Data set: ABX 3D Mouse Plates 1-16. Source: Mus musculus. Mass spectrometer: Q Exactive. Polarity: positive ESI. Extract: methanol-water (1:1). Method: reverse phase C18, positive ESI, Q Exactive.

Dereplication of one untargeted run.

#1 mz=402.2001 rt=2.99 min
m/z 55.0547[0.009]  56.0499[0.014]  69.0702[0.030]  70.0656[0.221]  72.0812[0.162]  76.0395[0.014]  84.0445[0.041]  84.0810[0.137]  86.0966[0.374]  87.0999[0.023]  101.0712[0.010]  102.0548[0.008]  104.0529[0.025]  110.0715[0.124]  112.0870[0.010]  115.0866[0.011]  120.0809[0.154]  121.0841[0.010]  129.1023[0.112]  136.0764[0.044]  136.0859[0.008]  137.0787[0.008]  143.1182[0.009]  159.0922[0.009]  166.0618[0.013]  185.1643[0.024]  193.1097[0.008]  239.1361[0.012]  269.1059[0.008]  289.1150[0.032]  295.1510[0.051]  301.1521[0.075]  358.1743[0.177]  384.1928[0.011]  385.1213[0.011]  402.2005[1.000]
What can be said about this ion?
C19H29N3NaO5+; most likely C19H29N3O5 as [M+Na]+. No structure assigned. Another ion of the same compound would help confirm this. (p = 0.91).
Peak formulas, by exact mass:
- 69.0702 = C5H9+
- 70.0656 = C4H8N+
- 72.0812 = C4H10N+
- 84.0445 = C4H6NO+
- 84.0810 = C5H10N+
- 86.0966 = C5H12N+
- 110.0715 = C5H8N3+
- 120.0809 = C8H10N+
- 129.1023 = C6H13N2O+
- 136.0764 = C8H10NO+
- 185.1643 = C10H21N2O+
- 289.1150 = C13H18N2NaO4+
- 301.1521 = C15H22N2NaO3+
- 358.1743 = C17H25N3NaO4+ (loss of C2H4O)
- 402.2005 = precursor

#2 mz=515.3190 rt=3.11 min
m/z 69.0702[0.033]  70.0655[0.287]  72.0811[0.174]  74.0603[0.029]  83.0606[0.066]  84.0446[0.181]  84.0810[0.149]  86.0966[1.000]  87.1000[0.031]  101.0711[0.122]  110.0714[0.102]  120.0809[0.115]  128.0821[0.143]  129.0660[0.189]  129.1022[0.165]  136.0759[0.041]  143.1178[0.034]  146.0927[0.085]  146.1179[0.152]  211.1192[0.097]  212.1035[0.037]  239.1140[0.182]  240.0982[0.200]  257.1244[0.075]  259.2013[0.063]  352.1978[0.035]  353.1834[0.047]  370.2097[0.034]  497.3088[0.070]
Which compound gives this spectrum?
C23H43N6O7+; most likely C23H42N6O7 as [M+H]+. No structure assigned. (p = 0.92).
Peak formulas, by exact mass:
- 70.0655 = C4H8N+
- 72.0811 = C4H10N+
- 83.0606 = C4H7N2+
- 84.0446 = C4H6NO+
- 84.0810 = C5H10N+
- 86.0966 = C5H12N+
- 101.0711 = C4H9N2O+
- 110.0714 = C5H8N3+
- 120.0809 = C8H10N+
- 128.0821 = C5H10N3O+
- 129.0660 = C5H9N2O2+
- 129.1022 = C6H13N2O+
- 136.0759 = C8H10NO+
- 146.0927 = C5H12N3O2+
- 146.1179 = C7H16NO2+
- 211.1192 = C9H15N4O2+
- 239.1140 = C10H15N4O3+
- 240.0982 = C10H14N3O4+
- 257.1244 = C10H17N4O4+
- 259.2013 = C13H27N2O3+
- 353.1834 = C16H25N4O5+
- 497.3088 = C23H41N6O6+ (loss of H2O)

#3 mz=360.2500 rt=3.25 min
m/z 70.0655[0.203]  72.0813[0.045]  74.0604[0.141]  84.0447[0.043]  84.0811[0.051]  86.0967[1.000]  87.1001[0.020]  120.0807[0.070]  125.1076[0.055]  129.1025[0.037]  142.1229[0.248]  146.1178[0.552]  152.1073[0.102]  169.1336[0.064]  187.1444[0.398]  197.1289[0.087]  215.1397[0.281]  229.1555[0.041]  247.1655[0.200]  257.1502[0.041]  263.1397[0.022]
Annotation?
C17H34N3O5+; most likely C17H33N3O5 as [M+H]+. No structure assigned. Likely class: Polypeptides. (p = 0.96).
Peak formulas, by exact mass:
- 70.0655 = C4H8N+
- 72.0813 = C4H10N+
- 74.0604 = C3H8NO+
- 84.0447 = C4H6NO+
- 84.0811 = C5H10N+
- 86.0967 = C5H12N+
- 120.0807 = C8H10N+
- 125.1076 = C7H13N2+
- 142.1229 = C8H16NO+
- 146.1178 = C7H16NO2+
- 152.1073 = C9H14NO+
- 169.1336 = C9H17N2O+
- 187.1444 = C9H19N2O2+
- 197.1289 = C10H17N2O2+
- 215.1397 = C10H19N2O3+
- 229.1555 = C11H21N2O3+
- 247.1655 = C11H23N2O4+
- 257.1502 = C12H21N2O4+

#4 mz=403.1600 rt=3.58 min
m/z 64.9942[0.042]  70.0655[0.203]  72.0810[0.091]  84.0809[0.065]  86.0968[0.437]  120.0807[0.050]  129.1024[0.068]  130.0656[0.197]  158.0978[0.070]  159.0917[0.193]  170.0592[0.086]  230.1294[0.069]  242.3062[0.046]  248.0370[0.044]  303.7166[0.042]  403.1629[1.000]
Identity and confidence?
Ion C20H24FN4O2S+; neutral C20H23FN4O2S, RDBE 11; structure open.
Peak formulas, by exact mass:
- 70.0655 = C4H8N+
- 72.0810 = C4H10N+
- 84.0809 = C5H10N+
- 86.0968 = C5H12N+
- 120.0807 = C8H10N+
- 129.1024 = C6H13N2O+
- 158.0978 = C8H13FNO+
- 159.0917 = C10H11N2+
- 248.0370 = C10H8N4O2S+•
- 403.1629 = precursor

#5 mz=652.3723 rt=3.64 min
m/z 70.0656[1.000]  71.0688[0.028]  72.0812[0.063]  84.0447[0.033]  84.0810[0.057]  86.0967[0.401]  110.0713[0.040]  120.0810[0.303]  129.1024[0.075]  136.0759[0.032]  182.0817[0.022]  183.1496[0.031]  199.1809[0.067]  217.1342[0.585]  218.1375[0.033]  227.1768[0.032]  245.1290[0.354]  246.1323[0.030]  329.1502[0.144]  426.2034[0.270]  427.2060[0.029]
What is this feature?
C35H50N5O7+; most likely C35H49N5O7 as [M+H]+. No structure assigned. (p = 0.91).
Peak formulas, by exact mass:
- 70.0656 = C4H8N+
- 72.0812 = C4H10N+
- 84.0810 = C5H10N+
- 86.0967 = C5H12N+
- 120.0810 = C8H10N+
- 129.1024 = C6H13N2O+
- 199.1809 = C11H23N2O+
- 217.1342 = C13H17N2O+
- 245.1290 = C14H17N2O2+
- 329.1502 = C18H21N2O4+
- 426.2034 = C23H28N3O5+

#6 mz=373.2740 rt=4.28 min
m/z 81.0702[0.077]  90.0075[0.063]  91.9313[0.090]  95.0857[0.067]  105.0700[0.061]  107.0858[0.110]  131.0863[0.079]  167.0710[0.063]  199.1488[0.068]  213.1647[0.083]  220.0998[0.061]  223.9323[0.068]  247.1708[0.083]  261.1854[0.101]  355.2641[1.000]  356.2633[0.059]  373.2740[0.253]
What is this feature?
Composition C24H37O3+; not identified further. Likely class: Steroids and steroid derivatives. (p = 1.00).
Peak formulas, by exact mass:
- 81.0702 = C6H9+
- 95.0857 = C7H11+
- 105.0700 = C8H9+
- 107.0858 = C8H11+
- 131.0863 = C10H11+
- 167.0710 = C9H11O3+
- 199.1488 = C15H19+
- 213.1647 = C16H21+
- 261.1854 = C17H25O2+
- 355.2641 = C24H35O2+ (loss of H2O)
- 373.2740 = precursor

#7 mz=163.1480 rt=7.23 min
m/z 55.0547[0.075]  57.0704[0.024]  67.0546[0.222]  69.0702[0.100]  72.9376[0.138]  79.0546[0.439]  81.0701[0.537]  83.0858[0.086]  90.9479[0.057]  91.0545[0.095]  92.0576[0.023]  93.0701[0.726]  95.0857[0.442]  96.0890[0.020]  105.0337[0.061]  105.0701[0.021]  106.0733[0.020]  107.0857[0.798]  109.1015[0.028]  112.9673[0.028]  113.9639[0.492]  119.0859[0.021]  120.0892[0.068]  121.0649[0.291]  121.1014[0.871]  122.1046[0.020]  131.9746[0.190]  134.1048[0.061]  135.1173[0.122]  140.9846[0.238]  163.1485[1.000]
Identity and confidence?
Composition C12H19+; not identified further. (p = 0.99).
Peak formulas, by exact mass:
- 55.0547 = C4H7+
- 67.0546 = C5H7+ (loss of C7H12)
- 69.0702 = C5H9+ (loss of C7H10)
- 79.0546 = C6H7+ (loss of C6H12)
- 81.0701 = C6H9+ (loss of C6H10)
- 83.0858 = C6H11+ (loss of C6H8)
- 91.0545 = C7H7+ (loss of C5H12)
- 93.0701 = C7H9+ (loss of C5H10)
- 95.0857 = C7H11+ (loss of C5H8)
- 107.0857 = C8H11+ (loss of C4H8)
- 121.1014 = C9H13+ (loss of C3H6)
- 135.1173 = C10H15+ (loss of C2H4)
- 163.1485 = precursor
